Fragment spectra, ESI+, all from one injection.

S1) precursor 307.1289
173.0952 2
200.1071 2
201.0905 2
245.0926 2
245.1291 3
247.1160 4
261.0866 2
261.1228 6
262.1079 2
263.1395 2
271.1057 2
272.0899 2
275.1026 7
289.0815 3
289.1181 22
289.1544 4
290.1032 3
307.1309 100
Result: No annotation. RT = 148 s

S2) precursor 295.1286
123.0795 3
206.0815 2 C11H12NO3+ (loss of C3H7NO2)
231.1138 4 C13H15N2O2+ (loss of CH2O2 + H2O)
232.0973 3 C13H14NO3+ (loss of CH5NO2)
233.1292 5 C13H17N2O2+ (loss of CH2O3)
234.1137 2
235.1066 3
249.0868 2 C12H13N2O4+ (loss of C2H6O)
249.1241 8 C13H17N2O3+ (loss of CH2O2)
250.1070 2 C13H16NO4+ (loss of CH3NO)
251.1394 3 C13H19N2O3+ (loss of CO2)
259.1077 7 C14H15N2O3+ (loss of 2 H2O)
260.0896 2
263.1034 3 C13H15N2O4+ (loss of CH4O)
277.0830 7
277.1186 32 C14H17N2O4+ (loss of H2O)
278.0994 4
295.1297 100 C14H19N2O5+ (precursor)
Result: Ion formula C14H19N2O5+; adduct and structure open. (p = 1.00). RT = 109 s

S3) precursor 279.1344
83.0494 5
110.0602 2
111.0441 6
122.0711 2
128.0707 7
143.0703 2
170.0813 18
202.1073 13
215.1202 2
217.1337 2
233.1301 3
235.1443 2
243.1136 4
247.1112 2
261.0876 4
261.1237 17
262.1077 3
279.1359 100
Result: Unknown. RT = 141 s

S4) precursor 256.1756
89.0597 100 C4H9O2+ (loss of C6H17NO4)
133.0859 72 C6H13O3+ (loss of C4H13NO3)
151.0965 6 C6H15O4+ (loss of C4H11NO2)
177.1121 11 C8H17O4+ (loss of C2H9NO2)
195.1226 5 C8H19O5+ (loss of C2H7NO)
239.1489 79 C10H23O6+ (loss of NH3)
Result: C10H22O6, seen as [M+NH4]+; assigned to pentaethylene glycol, OCCOCCOCCOCCOCCO. Class: Organooxygen compounds. (p = 0.91). RT = 148 s.
Possible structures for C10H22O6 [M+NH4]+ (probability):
pentaethylene glycol, OCCOCCOCCOCCOCCO, p=91%
other, p=9%

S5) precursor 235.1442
99.0437 1 C5H7O2+ (loss of C8H12N2)
111.0442 1 C6H7O2+ (loss of C7H12N2)
113.0597 8 C6H9O2+ (loss of C7H10N2)
125.0595 1 C7H9O2+ (loss of C6H10N2)
153.0546 1
171.0643 1
175.0872 1 C10H11N2O+ (loss of C3H8O)
175.1229 1 C11H15N2+ (loss of C2H4O2)
176.1068 1 C11H14NO+ (loss of C2H5NO)
191.1179 4 C11H15N2O+ (loss of C2H4O)
203.0814 2
206.1411 3 C12H18N2O+•
207.0770 3
207.1132 1 C11H15N2O2+ (loss of C2H4)
207.1491 4 C12H19N2O+ (loss of CO)
217.0991 2
217.1331 3 C13H17N2O+ (loss of H2O)
235.1441 100 C13H19N2O2+ (precursor)
Result: Ion formula C13H19N2O2+; adduct and structure open. (p = 0.91). RT = 156 s

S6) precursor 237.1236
164.0708 4 C9H10NO2+ (loss of C3H7NO)
174.0911 2 C11H12NO+ (loss of CH5NO2)
175.0867 3 C10H11N2O+ (loss of C2H6O2)
175.1235 3 C11H15N2+ (loss of CH2O3)
176.1072 2 C11H14NO+ (loss of CH3NO2)
177.0660 2 C9H9N2O2+ (loss of C3H8O)
177.1023 3 C10H13N2O+ (loss of C2H4O2)
178.0862 3 C10H12NO2+ (loss of C2H5NO)
191.0821 2 C10H11N2O2+ (loss of C2H6O)
191.1184 5 C11H15N2O+ (loss of CH2O2)
192.1014 3 C11H14NO2+ (loss of CH3NO)
193.0974 7 C10H13N2O2+ (loss of C2H4O)
205.0966 5 C11H13N2O2+ (loss of CH4O)
209.1286 2 C11H17N2O2+ (loss of CO)
219.0787 8
219.1131 22 C12H15N2O2+ (loss of H2O)
220.0974 4 C12H14NO3+ (loss of NH3)
237.1239 100 C12H17N2O3+ (precursor)
Result: Ion formula C12H17N2O3+; adduct and structure open. (p = 0.99). RT = 135 s

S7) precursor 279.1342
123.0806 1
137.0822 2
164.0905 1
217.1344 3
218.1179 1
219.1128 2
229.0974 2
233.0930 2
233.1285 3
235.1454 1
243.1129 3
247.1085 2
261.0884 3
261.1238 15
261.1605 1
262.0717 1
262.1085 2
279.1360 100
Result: Not annotated. RT = 129 s

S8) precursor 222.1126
122.0965 3 C8H12N+ (loss of C4H4O3)
147.0679 5
148.0761 3 C9H10NO+ (loss of C3H6O2)
161.0831 5 C10H11NO+•
162.0910 3 C10H12NO+ (loss of C2H4O2)
164.1435 3
176.1070 35 C11H14NO+ (loss of CH2O2)
178.1225 3 C11H16NO+ (loss of CO2)
194.1172 3 C11H16NO2+ (loss of CO)
204.0645 3
204.1017 51 C12H14NO2+ (loss of H2O)
204.1391 2
222.1124 100 C12H16NO3+ (precursor)
Result: Ion formula C12H16NO3+; adduct and structure open. (p = 1.00). RT = 153 s

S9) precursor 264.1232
98.0598 1 C5H8NO+ (loss of C9H10O3)
111.0440 2 C6H7O2+ (loss of C8H11NO2)
112.0757 1 C6H10NO+ (loss of C8H8O3)
128.0708 2 C6H10NO2+ (loss of C8H8O2)
138.0549 1 C7H8NO2+ (loss of C7H10O2)
140.0705 5 C7H10NO2+ (loss of C7H8O2)
155.0703 2 C8H11O3+ (loss of C6H7NO)
160.1117 2 C11H14N+ (loss of C3H4O4)
196.0968 2 C10H14NO3+ (loss of C4H4O)
214.1071 4 C10H16NO4+ (loss of C4H2)
218.1175 6 C13H16NO2+ (loss of CH2O2)
219.1133 1
220.1312 2
228.1028 2 C14H14NO2+ (loss of 2 H2O)
232.1178 2
246.1118 12 C14H16NO3+ (loss of H2O)
246.1505 1
264.1234 100 C14H18NO4+ (precursor)
Result: Ion formula C14H18NO4+; adduct and structure open. (p = 1.00). RT = 127 s

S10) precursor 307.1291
110.0601 2 C6H8NO+ (loss of C9H11NO4)
201.1019 2 C12H13N2O+ (loss of C3H6O4)
229.0970 3 C13H13N2O2+ (loss of C2H6O3)
230.1037 2
243.1118 3
244.0973 2 C14H14NO3+ (loss of CH5NO2)
245.1291 3 C14H17N2O2+ (loss of CH2O3)
261.1231 8 C14H17N2O3+ (loss of CH2O2)
262.1292 6
263.1407 3
271.0709 2
271.1064 2
275.1024 2 C14H15N2O4+ (loss of CH4O)
289.0811 5
289.1184 30 C15H17N2O4+ (loss of H2O)
289.1547 3
290.1027 3 C15H16NO5+ (loss of NH3)
307.1299 100 C15H19N2O5+ (precursor)
Result: Ion formula C15H19N2O5+; adduct and structure open. (p = 1.00). RT = 118 s

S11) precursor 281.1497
124.0757 2 C7H10NO+ (loss of C7H11NO3)
152.1069 1 C9H14NO+ (loss of C5H7NO3)
190.0858 1 C11H12NO2+ (loss of C3H9NO2)
192.1018 1 C11H14NO2+ (loss of C3H7NO2)
195.1126 1 C10H15N2O2+ (loss of C4H6O2)
208.1336 3 C12H18NO2+ (loss of C2H3NO2)
220.1333 3 C13H18NO2+ (loss of CH3NO2)
235.1107 2
235.1443 1 C13H19N2O2+ (loss of CH2O2)
236.0917 1 C12H14NO4+ (loss of C2H7N)
237.1228 1 C12H17N2O3+ (loss of C2H4O)
245.1288 25 C14H17N2O2+ (loss of 2 H2O)
249.0873 1
263.1029 5
263.1388 23 C14H19N2O3+ (loss of H2O)
264.0872 2
264.1206 2
281.1497 100 C14H21N2O4+ (precursor)
Result: Ion formula C14H21N2O4+; adduct and structure open. (p = 0.99). RT = 154 s

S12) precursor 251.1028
151.0867 2 C8H11N2O+ (loss of C4H4O3)
188.1068 1
189.1392 4
190.0863 3 C11H12NO2+ (loss of CH3NO2)
191.0820 1 C10H11N2O2+ (loss of C2H4O2)
191.1182 1
205.0990 3
205.1336 3
207.1134 1 C11H15N2O2+ (loss of CO2)
215.0819 1 C12H11N2O2+ (loss of 2 H2O)
215.1187 2
219.1123 2
223.1436 2
233.0559 1
233.0924 22 C12H13N2O3+ (loss of H2O)
233.1287 13
234.1128 1
251.1029 100 C12H15N2O4+ (precursor)
Result: Ion formula C12H15N2O4+; adduct and structure open. (p = 0.97). RT = 134 s

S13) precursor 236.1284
132.0656 3 C5H10NO3+ (loss of C8H8)
159.1041 5
172.1120 18 C12H14N+ (loss of CH2O2 + H2O)
174.1277 9 C12H16N+ (loss of CH2O3)
190.0858 4 C11H12NO2+ (loss of C2H6O)
190.1223 8 C12H16NO+ (loss of CH2O2)
200.1069 60 C13H14NO+ (loss of 2 H2O)
218.0853 7
218.1177 74 C13H16NO2+ (loss of H2O)
218.1536 3
236.1282 100 C13H18NO3+ (precursor)
Result: Likely formula C13H17NO3 ([M+H]+, ion C13H18NO3+). (p = 0.92). RT = 144 s.
Possible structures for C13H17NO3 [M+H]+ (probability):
Virosine B, O=C1C=C2CC3C(O)CC2(O1)C1CCCCN31, p=8%
O=C1C=C2CC(O)C3CC2(O1)C1CCCCN31, p=4%
other, p=88%

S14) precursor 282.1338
126.0552 4 C6H8NO2+ (loss of C8H12O3)
149.0962 8 C10H13O+ (loss of C4H7NO4)
151.0756 7 C9H11O2+ (loss of C5H9NO3)
170.0813 7 C8H12NO3+ (loss of C6H8O2)
178.0864 13 C10H12NO2+ (loss of C4H8O3)
191.1065 5 C12H15O2+ (loss of C2H5NO3)
194.1172 9 C11H16NO2+ (loss of C3H4O3)
224.0923 13 C11H14NO4+ (loss of C3H6O)
236.0921 4 C12H14NO4+ (loss of C2H6O)
236.1283 24 C13H18NO3+ (loss of CH2O2)
237.0861 5
240.1236 4 C12H18NO4+ (loss of C2H2O)
246.1325 7
264.0839 7
264.1242 8 C14H18NO4+ (loss of H2O)
264.1604 6
265.1181 9
282.1345 100 C14H20NO5+ (precursor)
Result: Likely formula C14H19NO5 ([M+H]+, ion C14H20NO5+). (p = 0.93). RT = 120 s

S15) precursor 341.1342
111.0440 36 C6H7O2+
154.0864 12 C8H12NO2+ (loss of C7H9NO5)
175.0760 15 C11H11O2+ (loss of C4H10N2O5)
189.0909 13 C12H13O2+ (loss of C3H8N2O5)
217.0861 15 C13H13O3+ (loss of C2H8N2O4)
231.1008 16 C14H15O3+ (loss of CH6N2O4)
259.0962 16
263.1010 12
277.1135 20
278.1031 14 C14H16NO5+ (loss of CH5NO2)
295.1291 18 C14H19N2O5+ (loss of CH2O2)
305.1099 15
306.0986 21 C15H16NO6+ (loss of H2O + NH3)
309.1078 14 C14H17N2O6+ (loss of CH4O)
323.1230 67 C15H19N2O6+ (loss of H2O)
323.1617 18
324.1070 40 C15H18NO7+ (loss of NH3)
341.1342 100 C15H21N2O7+ (precursor)
Result: Ion formula C15H21N2O7+; adduct and structure open. (p = 0.95). RT = 149 s

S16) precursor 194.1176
107.0492 2 C7H7O+ (loss of C4H9NO)
120.0801 1 C8H10N+ (loss of C3H6O2)
124.0387 1 C6H6NO2+ (loss of C5H10)
134.0963 4 C9H12N+ (loss of C2H4O2)
135.0440 29 C8H7O2+ (loss of C3H9N)
148.0755 2 C9H10NO+ (loss of C2H6O)
148.1115 2 C10H14N+ (loss of CH2O2)
152.0698 1 C8H10NO2+ (loss of C3H6)
162.0913 11 C10H12NO+ (loss of CH4O)
166.0859 3 C9H12NO2+ (loss of C2H4)
176.0703 7
176.1067 12 C11H14NO+ (loss of H2O)
194.1163 100 C11H16NO2+ (precursor)
Result: Likely formula C11H15NO2 ([M+H]+, ion C11H16NO2+). (p = 0.81). RT = 152 s.
Possible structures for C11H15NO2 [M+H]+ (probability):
2-phenyl-2-(propylamino)acetic acid, CCCNC(C(=O)O)c1ccccc1, p=13%
2-phenyl-2-(trimethylazaniumyl)acetate, C[N+](C)(C)C(C(=O)[O-])c1ccccc1, p=7%
other, p=80%

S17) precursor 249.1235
131.0255 2
144.0811 4 C10H10N+ (loss of C3H7NO3)
158.0965 9 C11H12N+ (loss of C2H5NO3)
159.0207 2
172.0994 7 C11H12N2+•
177.0314 4
187.1230 38 C12H15N2+ (loss of CH2O3)
202.0866 9 C12H12NO2+ (loss of CH5NO)
203.1191 3
213.0312 6
213.1022 6 C13H13N2O+ (loss of 2 H2O)
221.1282 2 C12H17N2O2+ (loss of CO)
231.0417 6
231.0766 3
231.1132 22 C13H15N2O2+ (loss of H2O)
232.0974 2 C13H14NO3+ (loss of NH3)
232.1334 2
249.1241 100 C13H17N2O3+ (precursor)
Result: Ion formula C13H17N2O3+; adduct and structure open. (p = 1.00). RT = 105 s

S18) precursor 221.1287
146.0838 3 C9H10N2+•
163.0869 1 C9H11N2O+ (loss of C3H6O)
175.1231 10 C11H15N2+ (loss of CH2O2)
177.0654 1 C9H9N2O2+ (loss of C3H8)
177.1390 1 C11H17N2+ (loss of CO2)
193.0612 2
193.1336 6 C11H17N2O+ (loss of CO)
203.0454 4
203.1179 31 C12H15N2O+ (loss of H2O)
221.1285 100 C12H17N2O2+ (precursor)
Result: Ion formula C12H17N2O2+; adduct and structure open. (p = 1.00). RT = 147 s

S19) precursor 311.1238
110.0602 6 C6H8NO+
136.0759 16 C8H10NO+ (loss of C6H9NO5)
153.1024 10 C8H13N2O+ (loss of C6H6O5)
178.0862 5 C10H12NO2+ (loss of C4H7NO4)
204.1014 8 C12H14NO2+ (loss of C2H5NO4)
247.1066 8
248.0921 6 C13H14NO4+ (loss of CH5NO2)
249.1234 7 C13H17N2O3+ (loss of CH2O3)
251.1032 6 C12H15N2O4+ (loss of C2H4O2)
265.1182 18 C13H17N2O4+ (loss of CH2O2)
266.1033 5 C13H16NO5+ (loss of CH3NO)
267.1343 6 C13H19N2O4+ (loss of CO2)
275.1004 11
276.0874 8 C14H14NO5+ (loss of H2O + NH3)
293.1130 50 C14H17N2O5+ (loss of H2O)
293.1496 12
294.0976 15 C14H16NO6+ (loss of NH3)
311.1242 100 C14H19N2O6+ (precursor)
Result: Likely formula C14H18N2O6 ([M+H]+, ion C14H19N2O6+). (p = 0.70). RT = 108 s

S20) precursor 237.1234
121.0759 1 C7H9N2+ (loss of C5H8O3)
150.0911 2 C9H12NO+ (loss of C3H5NO2)
175.1224 4 C11H15N2+ (loss of CH2O3)
177.1027 3 C10H13N2O+ (loss of C2H4O2)
191.0814 2 C10H11N2O2+ (loss of C2H6O)
191.1184 5 C11H15N2O+ (loss of CH2O2)
192.1019 3 C11H14NO2+ (loss of CH3NO)
193.0972 2 C10H13N2O2+ (loss of C2H4O)
195.0772 2 C9H11N2O3+ (loss of C3H6)
195.1135 2 C10H15N2O2+ (loss of C2H2O)
205.0986 2
209.1295 2 C11H17N2O2+ (loss of CO)
213.9227 3
219.0777 7
219.1129 17 C12H15N2O2+ (loss of H2O)
219.1480 2
220.0965 4 C12H14NO3+ (loss of NH3)
237.1242 100 C12H17N2O3+ (precursor)
Result: Ion formula C12H17N2O3+; adduct and structure open. (p = 1.00). RT = 104 s

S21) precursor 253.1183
124.0754 2 C7H10NO+ (loss of C5H7NO3)
138.0914 3 C8H12NO+ (loss of C4H5NO3)
150.0916 2 C9H12NO+ (loss of C3H5NO3)
163.1230 2 C10H15N2+ (loss of C2H2O4)
164.0707 4 C9H10NO2+ (loss of C3H7NO2)
189.1031 2 C11H13N2O+ (loss of CH2O2 + H2O)
191.1187 2 C11H15N2O+ (loss of CH2O3)
193.0976 3 C10H13N2O2+ (loss of C2H4O2)
207.0776 3
207.1134 7 C11H15N2O2+ (loss of CH2O2)
208.0972 5 C11H14NO3+ (loss of CH3NO)
208.9838 3
217.0979 16 C12H13N2O2+ (loss of 2 H2O)
221.0927 4 C11H13N2O3+ (loss of CH4O)
235.1078 27 C12H15N2O3+ (loss of H2O)
235.1432 8
236.0918 3 C12H14NO4+ (loss of NH3)
253.1186 100 C12H17N2O4+ (precursor)
Result: Likely formula C12H16N2O4 ([M+H]+, ion C12H17N2O4+). (p = 0.83). RT = 119 s

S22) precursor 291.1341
86.0964 2 C5H12N+
110.0599 3 C6H8NO+ (loss of C9H11NO3)
125.0597 18 C7H9O2+ (loss of C8H10N2O2)
142.0866 4 C7H12NO2+ (loss of C8H7NO2)
152.0706 5 C8H10NO2+ (loss of C7H9NO2)
184.0969 23 C9H14NO3+ (loss of C6H5NO)
191.0816 2 C10H11N2O2+ (loss of C5H8O2)
217.0976 2 C12H13N2O2+ (loss of C3H6O2)
229.1333 3 C14H17N2O+ (loss of CH2O3)
231.1131 3 C13H15N2O2+ (loss of C2H4O2)
245.1287 5 C14H17N2O2+ (loss of CH2O2)
246.1326 8
247.1082 2 C13H15N2O3+ (loss of C2H4O)
247.1443 3 C14H19N2O2+ (loss of CO2)
259.1083 2 C14H15N2O3+ (loss of CH4O)
273.0869 6
273.1234 21 C15H17N2O3+ (loss of H2O)
291.1348 100 C15H19N2O4+ (precursor)
Result: Ion formula C15H19N2O4+; adduct and structure open. (p = 0.98). RT = 155 s

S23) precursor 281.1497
136.0618 4
162.0412 4
207.1129 2 C11H15N2O2+ (loss of C3H6O2)
235.1082 2 C12H15N2O3+ (loss of C2H6O)
236.0918 1 C12H14NO4+ (loss of C2H7N)
245.1286 24 C14H17N2O2+ (loss of 2 H2O)
263.0655 1
263.1031 4
263.1384 21 C14H19N2O3+ (loss of H2O)
264.0862 1
264.1215 1
281.1494 100 C14H21N2O4+ (precursor)
Result: Ion formula C14H21N2O4+; adduct and structure open. (p = 0.99). RT = 132 s.
Possible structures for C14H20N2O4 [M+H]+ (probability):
NCCCC(NC(Cc1ccccc1)C(=O)O)C(=O)O, p=16%
2,5-bis(propylamino)terephthalic acid, CCCNc1cc(C(=O)O)c(NCCC)cc1C(=O)O, p=9%
other, p=75%

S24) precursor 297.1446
162.0911 3 C10H12NO+ (loss of C4H9NO4)
163.0753 3 C10H11O2+ (loss of C4H10N2O3)
177.0909 3 C11H13O2+ (loss of C3H8N2O3)
207.1135 4 C11H15N2O2+ (loss of C3H6O3)
208.0971 7 C11H14NO3+ (loss of C3H7NO2)
233.0816 4 C13H13O4+ (loss of CH8N2O)
236.0921 3 C12H14NO4+ (loss of C2H7NO)
237.1245 4
251.1054 6
251.1382 4 C13H19N2O3+ (loss of CH2O2)
253.1188 4 C12H17N2O4+ (loss of C2H4O)
261.1240 24 C14H17N2O3+ (loss of 2 H2O)
262.1071 4 C14H16NO4+ (loss of H2O + NH3)
265.0818 4
279.0978 13
279.1341 25 C14H19N2O4+ (loss of H2O)
280.1207 5
297.1453 100 C14H21N2O5+ (precursor)
Result: Ion formula C14H21N2O5+; adduct and structure open. (p = 0.97). RT = 148 s

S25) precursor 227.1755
79.0544 2 C6H7+ (loss of C6H16N2O2)
96.0808 19 C6H10N+ (loss of C6H13NO2)
97.0649 1 C6H9O+ (loss of C6H14N2O)
113.1074 3 C6H13N2+ (loss of C6H10O2)
114.0914 13 C6H12NO+ (loss of C6H11NO)
209.1649 23 C12H21N2O+ (loss of H2O)
227.1755 100 C12H23N2O2+ (precursor)
Result: Ion formula C12H23N2O2+; adduct and structure open. (p = 0.99). RT = 148 s

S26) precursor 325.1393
124.0758 4 C7H10NO+
218.1174 5 C13H16NO2+ (loss of C2H5NO4)
234.1121 4 C13H16NO3+ (loss of C2H5NO3)
237.0881 6
247.1064 4
261.1245 6 C14H17N2O3+ (loss of CH2O2 + H2O)
262.1077 7 C14H16NO4+ (loss of CH5NO2)
265.1190 8 C13H17N2O4+ (loss of C2H4O2)
279.1340 20 C14H19N2O4+ (loss of CH2O2)
280.1163 6
289.1186 13 C15H17N2O4+ (loss of 2 H2O)
290.1030 5 C15H16NO5+ (loss of H2O + NH3)
293.1129 12 C14H17N2O5+ (loss of CH4O)
307.0907 7
307.1285 36 C15H19N2O5+ (loss of H2O)
307.1680 4
308.1117 16
325.1399 100 C15H21N2O6+ (precursor)
Result: Ion formula C15H21N2O6+; adduct and structure open. (p = 0.99). RT = 151 s

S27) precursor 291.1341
110.0602 2 C6H8NO+ (loss of C9H11NO3)
136.0757 3 C8H10NO+ (loss of C7H9NO3)
145.0647 2 C10H9O+ (loss of C5H10N2O3)
169.0964 1 C8H13N2O2+ (loss of C7H6O2)
179.0816 2 C9H11N2O2+ (loss of C6H8O2)
228.1039 1
241.1187 2 C11H17N2O4+ (loss of C4H2)
245.1282 3 C14H17N2O2+ (loss of CH2O2)
247.1075 3 C13H15N2O3+ (loss of C2H4O)
247.1457 3
249.1442 2
255.1138 2 C15H15N2O2+ (loss of 2 H2O)
259.1305 2
273.0873 3
273.1234 10 C15H17N2O3+ (loss of H2O)
274.1068 1 C15H16NO4+ (loss of NH3)
274.1436 1
291.1346 100 C15H19N2O4+ (precursor)
Result: Ion formula C15H19N2O4+; adduct and structure open. (p = 0.94). RT = 113 s

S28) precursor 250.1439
84.0446 2 C4H6NO+ (loss of C10H14O2)
111.0438 2 C6H7O2+ (loss of C8H13NO)
126.0551 5 C6H8NO2+ (loss of C8H12O)
140.0707 1 C7H10NO2+ (loss of C7H10O)
141.0549 2 C7H9O3+ (loss of C7H11N)
176.1068 3 C11H14NO+ (loss of C3H6O2)
188.1264 2
190.0861 2 C11H12NO2+ (loss of C3H8O)
190.1227 2 C12H16NO+ (loss of C2H4O2)
204.1019 2 C12H14NO2+ (loss of C2H6O)
204.1382 1 C13H18NO+ (loss of CH2O2)
206.1176 2 C12H16NO2+ (loss of C2H4O)
208.0971 2 C11H14NO3+ (loss of C3H6)
218.1021 3
232.0949 4
232.1338 4 C14H18NO2+ (loss of H2O)
232.1696 4
250.1441 100 C14H20NO3+ (precursor)
Result: Ion formula C14H20NO3+; adduct and structure open. (p = 0.98). RT = 113 s

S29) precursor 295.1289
138.0913 3 C8H12NO+ (loss of C6H7NO4)
217.0973 3 C12H13N2O2+ (loss of C2H6O3)
218.0812 3 C12H12NO3+ (loss of C2H7NO2)
231.1122 3 C13H15N2O2+ (loss of CH2O2 + H2O)
232.0971 4 C13H14NO3+ (loss of CH5NO2)
233.1296 5
234.1129 3 C13H16NO3+ (loss of CH3NO2)
235.1085 4 C12H15N2O3+ (loss of C2H4O2)
249.1234 7 C13H17N2O3+ (loss of CH2O2)
250.1061 4
259.0719 3
259.1090 7
263.1025 8 C13H15N2O4+ (loss of CH4O)
277.0816 6
277.1181 23 C14H17N2O4+ (loss of H2O)
277.1550 3
278.1015 6 C14H16NO5+ (loss of NH3)
295.1295 100 C14H19N2O5+ (precursor)
Result: Ion formula C14H19N2O5+; adduct and structure open. (p = 1.00). RT = 130 s

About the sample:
Source given for the study: environmental samples
MS platform: Q Exactive
Extract: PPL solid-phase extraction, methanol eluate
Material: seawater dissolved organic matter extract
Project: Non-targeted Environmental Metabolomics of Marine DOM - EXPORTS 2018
